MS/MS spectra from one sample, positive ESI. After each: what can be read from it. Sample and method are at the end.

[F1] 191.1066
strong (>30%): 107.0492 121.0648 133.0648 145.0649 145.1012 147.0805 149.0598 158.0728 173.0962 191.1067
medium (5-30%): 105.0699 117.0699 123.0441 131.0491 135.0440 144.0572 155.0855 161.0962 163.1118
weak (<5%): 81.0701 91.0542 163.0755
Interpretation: Composition C12H15O2+; not identified further. RT = 248 s.
Assigned peaks: m/z 191.1067 C12H15O2+ (precursor); m/z 173.0962 C12H13O+ (H2O lost); m/z 163.1118 C11H15O+ (CO lost); m/z 163.0755 C10H11O2+ (C2H4 lost); m/z 161.0962 C11H13O+ (CH2O lost); m/z 158.0728 C11H10O+•; m/z 155.0855 C12H11+ (2 H2O lost); m/z 149.0598 C9H9O2+ (C3H6 lost); m/z 147.0805 C10H11O+ (C2H4O lost); m/z 145.1012 C11H13+ (CH2O2 lost); m/z 145.0649 C10H9O+ (C2H6O lost); m/z 135.0440 C8H7O2+ (C4H8 lost); m/z 133.0648 C9H9O+ (C3H6O lost); m/z 131.0491 C9H7O+ (C3H8O lost); m/z 123.0441 C7H7O2+ (C5H8 lost); m/z 121.0648 C8H9O+ (C4H6O lost); m/z 117.0699 C9H9+ (C3H6O2 lost); m/z 107.0492 C7H7O+ (C5H8O lost); m/z 105.0699 C8H9+ (C4H6O2 lost); m/z 91.0542 C7H7+; m/z 81.0701 C6H9+

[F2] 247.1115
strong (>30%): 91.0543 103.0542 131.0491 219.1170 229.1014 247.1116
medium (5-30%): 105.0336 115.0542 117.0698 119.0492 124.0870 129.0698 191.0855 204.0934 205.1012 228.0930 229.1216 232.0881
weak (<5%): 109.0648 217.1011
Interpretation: Composition C18H15O+; not identified further. RT = 249 s.
Assigned peaks: m/z 247.1116 C18H15O+ (precursor); m/z 229.1014 C18H13+ (H2O lost); m/z 219.1170 C17H15+ (CO lost); m/z 217.1011 C17H13+ (CH2O lost); m/z 205.1012 C16H13+ (C2H2O lost); m/z 191.0855 C15H11+ (C3H4O lost); m/z 131.0491 C9H7O+; m/z 129.0698 C10H9+; m/z 119.0492 C8H7O+; m/z 117.0698 C9H9+; m/z 115.0542 C9H7+; m/z 109.0648 C7H9O+; m/z 105.0336 C7H5O+; m/z 103.0542 C8H7+; m/z 91.0543 C7H7+

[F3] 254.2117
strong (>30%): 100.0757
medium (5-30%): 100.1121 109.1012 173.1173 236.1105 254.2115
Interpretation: Composition C15H28NO2+; not identified further. RT = 249 s.
Assigned peaks: m/z 254.2115 C15H28NO2+ (precursor); m/z 109.1012 C8H13+; m/z 100.1121 C6H14N+; m/z 100.0757 C5H10NO+

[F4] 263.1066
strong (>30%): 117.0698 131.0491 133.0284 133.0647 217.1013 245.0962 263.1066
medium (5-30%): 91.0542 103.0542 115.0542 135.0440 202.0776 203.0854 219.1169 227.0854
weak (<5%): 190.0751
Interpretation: Composition C18H15O2+; not identified further. RT = 250 s.
Assigned peaks: m/z 263.1066 C18H15O2+ (precursor); m/z 245.0962 C18H13O+ (H2O lost); m/z 227.0854 C18H11+ (2 H2O lost); m/z 219.1169 C17H15+ (CO2 lost); m/z 217.1013 C17H13+ (CH2O2 lost); m/z 203.0854 C16H11+ (C2H4O2 lost); m/z 135.0440 C8H7O2+; m/z 133.0647 C9H9O+; m/z 133.0284 C8H5O2+; m/z 131.0491 C9H7O+; m/z 117.0698 C9H9+; m/z 115.0542 C9H7+; m/z 103.0542 C8H7+; m/z 91.0542 C7H7+

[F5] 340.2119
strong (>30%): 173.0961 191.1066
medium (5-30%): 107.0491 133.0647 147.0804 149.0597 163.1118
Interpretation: Composition C18H30NO5+; not identified further. RT = 250 s.
Assigned peaks: m/z 191.1066 C12H15O2+; m/z 173.0961 C12H13O+; m/z 163.1118 C11H15O+; m/z 149.0597 C9H9O2+; m/z 147.0804 C10H11O+; m/z 133.0647 C9H9O+; m/z 107.0491 C7H7O+

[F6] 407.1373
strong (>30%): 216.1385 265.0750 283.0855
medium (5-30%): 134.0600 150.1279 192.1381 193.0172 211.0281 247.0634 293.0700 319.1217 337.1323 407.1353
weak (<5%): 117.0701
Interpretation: Not annotated. RT = 251 s

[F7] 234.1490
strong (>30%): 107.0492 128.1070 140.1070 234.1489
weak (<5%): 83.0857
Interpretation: Composition C14H20NO2+; not identified further. RT = 254 s.
Assigned peaks: m/z 234.1489 C14H20NO2+ (precursor); m/z 140.1070 C8H14NO+ (C6H6O lost); m/z 128.1070 C7H14NO+; m/z 107.0492 C7H7O+; m/z 83.0857 C6H11+

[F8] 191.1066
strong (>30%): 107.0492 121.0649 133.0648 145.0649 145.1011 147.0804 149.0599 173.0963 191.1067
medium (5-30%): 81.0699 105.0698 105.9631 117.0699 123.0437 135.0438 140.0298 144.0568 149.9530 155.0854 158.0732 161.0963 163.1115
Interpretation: Composition C12H15O2+; not identified further. RT = 254 s.
Assigned peaks: m/z 191.1067 C12H15O2+ (precursor); m/z 173.0963 C12H13O+ (H2O lost); m/z 163.1115 C11H15O+ (CO lost); m/z 161.0963 C11H13O+ (CH2O lost); m/z 158.0732 C11H10O+•; m/z 155.0854 C12H11+ (2 H2O lost); m/z 149.0599 C9H9O2+ (C3H6 lost); m/z 147.0804 C10H11O+ (C2H4O lost); m/z 145.1011 C11H13+ (CH2O2 lost); m/z 145.0649 C10H9O+ (C2H6O lost); m/z 144.0568 C10H8O+•; m/z 135.0438 C8H7O2+ (C4H8 lost); m/z 133.0648 C9H9O+ (C3H6O lost); m/z 123.0437 C7H7O2+ (C5H8 lost); m/z 121.0649 C8H9O+ (C4H6O lost); m/z 117.0699 C9H9+ (C3H6O2 lost); m/z 107.0492 C7H7O+ (C5H8O lost); m/z 105.0698 C8H9+ (C4H6O2 lost); m/z 81.0699 C6H9+

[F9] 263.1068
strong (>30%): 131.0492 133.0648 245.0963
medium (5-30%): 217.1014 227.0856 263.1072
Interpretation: Level 3: related to the [M+H-H2O]+ ion of Enterolactone, O=C1OCC(Cc2cccc(O)c2)C1Cc1cccc(O)c1, with -H2O (-18.0106 Da). That gives C18H15O2+. Treat the relationship as a lead only. RT = 255 s.
Assigned peaks: m/z 263.1072 C18H15O2+ (precursor); m/z 245.0963 C18H13O+ (H2O lost); m/z 227.0856 C18H11+ (2 H2O lost); m/z 217.1014 C17H13+ (CH2O2 lost); m/z 133.0648 C9H9O+; m/z 131.0492 C9H7O+

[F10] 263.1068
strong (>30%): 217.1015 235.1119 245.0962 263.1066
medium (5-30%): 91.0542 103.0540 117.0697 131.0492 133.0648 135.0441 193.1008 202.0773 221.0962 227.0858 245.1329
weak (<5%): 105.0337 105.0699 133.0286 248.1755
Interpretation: Composition C18H15O2+; not identified further. RT = 261 s.
Assigned peaks: m/z 263.1066 C18H15O2+ (precursor); m/z 245.0962 C18H13O+ (H2O lost); m/z 235.1119 C17H15O+ (CO lost); m/z 227.0858 C18H11+ (2 H2O lost); m/z 221.0962 C16H13O+ (C2H2O lost); m/z 217.1015 C17H13+ (CH2O2 lost); m/z 193.1008 C15H13+ (C3H2O2 lost); m/z 135.0441 C8H7O2+; m/z 133.0648 C9H9O+; m/z 133.0286 C8H5O2+; m/z 131.0492 C9H7O+; m/z 117.0697 C9H9+; m/z 105.0699 C8H9+; m/z 105.0337 C7H5O+; m/z 103.0540 C8H7+; m/z 91.0542 C7H7+

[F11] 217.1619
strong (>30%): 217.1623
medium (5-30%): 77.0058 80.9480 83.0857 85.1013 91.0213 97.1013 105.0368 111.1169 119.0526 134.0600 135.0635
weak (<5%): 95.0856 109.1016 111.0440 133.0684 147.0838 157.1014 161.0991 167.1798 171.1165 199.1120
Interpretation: Ion C12H25OS+, likely [M+H]+ of C12H24OS; structure open. RT = 261 s.
Assigned peaks: m/z 217.1623 C12H25OS+ (precursor); m/z 167.1798 C12H23+ (H2OS lost); m/z 161.0991 C8H17OS+ (C4H8 lost); m/z 147.0838 C7H15OS+ (C5H10 lost); m/z 133.0684 C6H13OS+ (C6H12 lost); m/z 119.0526 C5H11OS+ (C7H14 lost); m/z 111.1169 C8H15+; m/z 109.1016 C8H13+; m/z 105.0368 C4H9OS+; m/z 97.1013 C7H13+; m/z 95.0856 C7H11+; m/z 91.0213 C3H7OS+; m/z 85.1013 C6H13+; m/z 83.0857 C6H11+; m/z 77.0058 C2H5OS+

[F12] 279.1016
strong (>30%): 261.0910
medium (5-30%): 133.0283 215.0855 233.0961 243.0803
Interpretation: Ion C18H15O3+, likely [M+H]+ of C18H14O3; structure open. RT = 269 s.
Assigned peaks: m/z 261.0910 C18H13O2+ (H2O lost); m/z 243.0803 C18H11O+ (2 H2O lost); m/z 233.0961 C17H13O+ (CH2O2 lost); m/z 215.0855 C17H11+ (CH2O2 + H2O lost); m/z 133.0283 C8H5O2+

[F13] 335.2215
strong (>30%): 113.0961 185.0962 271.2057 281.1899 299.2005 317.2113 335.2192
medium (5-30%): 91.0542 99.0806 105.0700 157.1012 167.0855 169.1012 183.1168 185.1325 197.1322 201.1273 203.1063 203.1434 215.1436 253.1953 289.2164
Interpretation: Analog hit: PGB1 | CCCCCC(O)C=CC1=C(CCCCCCC(=O)O)C(=O)CC1 | [M+H]+ | delta -2.0157 | -H2. Likely C20H30O4, observed as [M+H]+. Treat the relationship as a lead only. RT = 271 s.
Assigned peaks: m/z 335.2192 C20H31O4+ (precursor); m/z 317.2113 C20H29O3+ (H2O lost); m/z 299.2005 C20H27O2+ (2 H2O lost); m/z 289.2164 C19H29O2+ (CH2O2 lost); m/z 281.1899 C20H25O+ (3 H2O lost); m/z 271.2057 C19H27O+ (CH2O2 + H2O lost); m/z 253.1953 C19H25+ (CH6O4 lost); m/z 215.1436 C15H19O+; m/z 203.1434 C14H19O+; m/z 203.1063 C13H15O2+; m/z 201.1273 C14H17O+; m/z 185.1325 C14H17+; m/z 183.1168 C14H15+; m/z 169.1012 C13H13+; m/z 167.0855 C13H11+; m/z 157.1012 C12H13+; m/z 105.0700 C8H9+; m/z 99.0806 C6H11O+; m/z 91.0542 C7H7+

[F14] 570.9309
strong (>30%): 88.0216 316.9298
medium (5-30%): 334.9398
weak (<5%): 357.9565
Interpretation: No annotation. RT = 272 s

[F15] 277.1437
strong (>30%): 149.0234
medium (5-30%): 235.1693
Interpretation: Composition C16H21O4+; not identified further. RT = 273 s.
Assigned peaks: m/z 149.0234 C8H5O3+

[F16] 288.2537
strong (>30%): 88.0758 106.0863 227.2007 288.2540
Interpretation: C16H33NO3, seen as [M+H]+. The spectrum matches Lauryl diethanolamide, CCCCCCCCCCCC(=O)N(CCO)CCO (MSI level 2). The spectrum does not place double bonds or branches. Belongs to Lipids and lipid-like molecules > Fatty Acyls. RT = 274 s.
Assigned peaks: m/z 288.2540 C16H34NO3+ (precursor); m/z 227.2007 C14H27O2+ (C2H7NO lost); m/z 106.0863 C4H12NO2+; m/z 88.0758 C4H10NO+

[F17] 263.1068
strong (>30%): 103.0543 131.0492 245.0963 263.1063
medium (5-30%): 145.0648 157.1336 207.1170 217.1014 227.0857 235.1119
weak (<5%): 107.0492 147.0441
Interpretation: Composition C18H15O2+; not identified further. RT = 275 s.
Assigned peaks: m/z 263.1063 C18H15O2+ (precursor); m/z 245.0963 C18H13O+ (H2O lost); m/z 235.1119 C17H15O+ (CO lost); m/z 227.0857 C18H11+ (2 H2O lost); m/z 217.1014 C17H13+ (CH2O2 lost); m/z 207.1170 C16H15+ (C2O2 lost); m/z 147.0441 C9H7O2+; m/z 145.0648 C10H9O+; m/z 131.0492 C9H7O+; m/z 107.0492 C7H7O+; m/z 103.0543 C8H7+

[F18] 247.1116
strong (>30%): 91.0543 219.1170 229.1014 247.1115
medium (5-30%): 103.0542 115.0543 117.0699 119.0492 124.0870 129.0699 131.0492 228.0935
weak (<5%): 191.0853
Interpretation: Composition C18H15O+; not identified further. RT = 275 s.
Assigned peaks: m/z 247.1115 C18H15O+ (precursor); m/z 229.1014 C18H13+ (H2O lost); m/z 219.1170 C17H15+ (CO lost); m/z 191.0853 C15H11+ (C3H4O lost); m/z 131.0492 C9H7O+; m/z 129.0699 C10H9+; m/z 119.0492 C8H7O+; m/z 117.0699 C9H9+; m/z 115.0543 C9H7+; m/z 103.0542 C8H7+; m/z 91.0543 C7H7+

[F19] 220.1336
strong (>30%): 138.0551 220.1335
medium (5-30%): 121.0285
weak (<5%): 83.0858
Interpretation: Ion C13H18NO2+, likely [M+H]+ of C13H17NO2; structure open. Likely class: Benzene and substituted derivatives. RT = 286 s.
Assigned peaks: m/z 220.1335 C13H18NO2+ (precursor); m/z 138.0551 C7H8NO2+ (C6H10 lost); m/z 121.0285 C7H5O2+ (C6H13N lost); m/z 83.0858 C6H11+
Ranked candidates for C13H17NO2 [M+H]+: N-cyclohexyl-4-hydroxybenzamide, O=C(NC1CCCCC1)c1ccc(O)cc1, p=9%; N-cyclohexyl-2-hydroxybenzamide, O=C(NC1CCCCC1)c1ccccc1O, p=8%; none of these, p=83%

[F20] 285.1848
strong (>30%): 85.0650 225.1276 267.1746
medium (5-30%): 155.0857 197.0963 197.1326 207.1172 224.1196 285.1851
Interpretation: Composition C19H25O2+; not identified further. RT = 289 s.
Assigned peaks: m/z 285.1851 C19H25O2+ (precursor); m/z 267.1746 C19H23O+ (H2O lost); m/z 225.1276 C16H17O+ (C3H8O lost); m/z 207.1172 C16H15+ (C3H10O2 lost); m/z 197.1326 C15H17+ (C4H8O2 lost); m/z 197.0963 C14H13O+ (C5H12O lost); m/z 155.0857 C12H11+; m/z 85.0650 C5H9O+

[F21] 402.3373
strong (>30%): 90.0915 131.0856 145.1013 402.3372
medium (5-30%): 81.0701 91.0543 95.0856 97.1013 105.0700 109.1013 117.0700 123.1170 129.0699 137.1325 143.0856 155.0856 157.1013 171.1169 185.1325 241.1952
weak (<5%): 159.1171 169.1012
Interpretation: Ion C26H44NO2+, likely [M+H]+ of C26H43NO2; structure open. RT = 290 s.
Assigned peaks: m/z 402.3372 C26H44NO2+ (precursor); m/z 241.1952 C18H25+; m/z 185.1325 C14H17+; m/z 171.1169 C13H15+; m/z 169.1012 C13H13+; m/z 159.1171 C12H15+; m/z 157.1013 C12H13+; m/z 155.0856 C12H11+; m/z 145.1013 C11H13+; m/z 143.0856 C11H11+; m/z 137.1325 C10H17+; m/z 131.0856 C10H11+; m/z 129.0699 C10H9+; m/z 123.1170 C9H15+; m/z 117.0700 C9H9+; m/z 109.1013 C8H13+; m/z 105.0700 C8H9+; m/z 97.1013 C7H13+; m/z 95.0856 C7H11+; m/z 91.0543 C7H7+; m/z 90.0915 C4H12NO+; m/z 81.0701 C6H9+

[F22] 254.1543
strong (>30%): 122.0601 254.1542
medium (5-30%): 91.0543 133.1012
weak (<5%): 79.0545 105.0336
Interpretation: Composition C17H20NO+; not identified further. Likely class: Benzene and substituted derivatives. RT = 291 s.
Assigned peaks: m/z 254.1542 C17H20NO+ (precursor); m/z 133.1012 C10H13+; m/z 122.0601 C7H8NO+; m/z 105.0336 C7H5O+; m/z 91.0543 C7H7+; m/z 79.0545 C6H7+

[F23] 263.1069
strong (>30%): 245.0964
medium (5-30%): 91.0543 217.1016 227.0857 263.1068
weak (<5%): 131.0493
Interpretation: Ion C18H15O2+, likely [M+H]+ of C18H14O2; structure open. RT = 293 s.
Assigned peaks: m/z 263.1068 C18H15O2+ (precursor); m/z 245.0964 C18H13O+ (H2O lost); m/z 227.0857 C18H11+ (2 H2O lost); m/z 217.1016 C17H13+ (CH2O2 lost); m/z 131.0493 C9H7O+; m/z 91.0543 C7H7+

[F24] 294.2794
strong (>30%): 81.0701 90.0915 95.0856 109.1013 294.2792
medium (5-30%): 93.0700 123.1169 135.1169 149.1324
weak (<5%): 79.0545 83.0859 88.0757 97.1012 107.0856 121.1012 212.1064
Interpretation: Ion formula probably C19H36NO+. RT = 299 s.
Assigned peaks: m/z 294.2792 C19H36NO+ (precursor); m/z 149.1324 C11H17+; m/z 135.1169 C10H15+; m/z 123.1169 C9H15+; m/z 121.1012 C9H13+; m/z 109.1013 C8H13+; m/z 107.0856 C8H11+; m/z 97.1012 C7H13+; m/z 95.0856 C7H11+; m/z 93.0700 C7H9+; m/z 90.0915 C4H12NO+; m/z 88.0757 C4H10NO+; m/z 83.0859 C6H11+; m/z 81.0701 C6H9+; m/z 79.0545 C6H7+

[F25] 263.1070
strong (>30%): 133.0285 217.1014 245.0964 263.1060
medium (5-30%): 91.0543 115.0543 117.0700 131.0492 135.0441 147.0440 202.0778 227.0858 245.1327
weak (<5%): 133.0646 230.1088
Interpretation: Composition C18H15O2+; not identified further. RT = 300 s.
Assigned peaks: m/z 263.1060 C18H15O2+ (precursor); m/z 245.0964 C18H13O+ (H2O lost); m/z 227.0858 C18H11+ (2 H2O lost); m/z 217.1014 C17H13+ (CH2O2 lost); m/z 147.0440 C9H7O2+; m/z 135.0441 C8H7O2+; m/z 133.0646 C9H9O+; m/z 133.0285 C8H5O2+; m/z 131.0492 C9H7O+; m/z 117.0700 C9H9+; m/z 115.0543 C9H7+; m/z 91.0543 C7H7+

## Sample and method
Organism: Marinobacter
Instrument: Q Exactive
Preparation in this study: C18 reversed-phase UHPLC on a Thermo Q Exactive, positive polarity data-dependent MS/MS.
Study: Bacterial inhibitory zone exp 20190118
Tags: bacteria
Repository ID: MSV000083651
